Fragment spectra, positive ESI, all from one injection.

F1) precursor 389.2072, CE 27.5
105.0339;12 (C7H5O+)
116.0498;55 (C8H6N+)
162.0550;63 (C9H8NO2+)
172.0392;17 (C10H6NO2+)
190.0499;100 (C10H8NO3+ (C11H21NO2 lost))
244.0969;10 (C14H14NO3+ (C7H15NO2 lost))
261.1238;12 (C14H17N2O3+ (C7H12O2 lost))
262.1074;57 (C14H16NO4+ (C7H13NO lost))
329.1859;96 (C19H25N2O3+ (C2H4O2 lost))
389.2078;18 (C21H29N2O5+ (precursor))
Assignment: Likely formula C21H28N2O5 ([M+H]+, ion C21H29N2O5+).

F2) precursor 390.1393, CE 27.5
79.0549;7 (C6H7+)
85.0290;4
95.0497;7 (C6H7O+)
105.0339;100 (C7H5O+)
106.0373;3
123.0443;9 (C7H7O2+)
179.0702;46 (C10H11O3+)
197.0808;24 (C10H13O4+ (C6H11NO6 lost))
292.1897;3
390.1447;3
Assignment: Likely formula C16H20O10 ([M+NH4]+, ion C16H24NO10+).
Chance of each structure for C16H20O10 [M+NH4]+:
- O=C(OCC(O)COC1OC(C(=O)O)C(O)C(O)C1O)c1ccccc1 (0.30)
- O=C(OCC(CO)OC1OC(C(=O)O)C(O)C(O)C1O)c1ccccc1 (in silico) (0.09)
- something else (0.61)

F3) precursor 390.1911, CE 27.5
69.0343;6 (C4H5O+)
83.0134;7 (C4H3O2+)
120.0814;4 (C8H10N+)
136.1120;4 (C9H14N+)
137.0597;5 (C8H9O2+)
162.1278;7 (C11H16N+)
182.1176;5 (C10H16NO2+)
204.1384;4 (C13H18NO+ (C8H10O5 lost))
292.1898;6 (C17H26NO3+ (C4H2O3 lost))
390.1899;100 (C21H28NO6+ (precursor))
Assignment: Likely formula C21H27NO6 ([M+H]+, ion C21H28NO6+).

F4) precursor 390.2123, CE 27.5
80.0502;17 (C5H6N+)
95.0498;12 (C6H7O+)
137.0598;18 (C8H9O2+)
148.1121;11 (C10H14N+)
166.1227;40 (C10H16NO+)
182.1175;20 (C10H16NO2+)
224.1645;16 (C13H22NO2+ (C5H10O6 lost))
292.1903;31 (C17H26NO3+ (CH6O5 lost))
326.1964;30 (C17H28NO5+ (CH2O2 + H2O lost))
372.2016;100 (C18H30NO7+ (H2O lost))
Assignment: Likely formula C18H31NO8 ([M+H]+, ion C18H32NO8+).

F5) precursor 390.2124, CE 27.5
80.0502;20 (C5H6N+)
95.0497;14 (C6H7O+)
138.0915;8 (C8H12NO+)
148.1119;9 (C10H14N+)
166.1228;37 (C10H16NO+)
224.1644;14 (C13H22NO2+ (C5H10O6 lost))
290.1749;8 (C17H24NO3+ (CH8O5 lost))
308.1858;12 (C17H26NO4+ (CH6O4 lost))
326.1962;26 (C17H28NO5+ (CH2O2 + H2O lost))
372.2016;100 (C18H30NO7+ (H2O lost))
Assignment: Likely formula C18H31NO8 ([M+H]+, ion C18H32NO8+).

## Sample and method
Organism listed for the study: Stemona japonica
Instrument: Q Exactive
Project: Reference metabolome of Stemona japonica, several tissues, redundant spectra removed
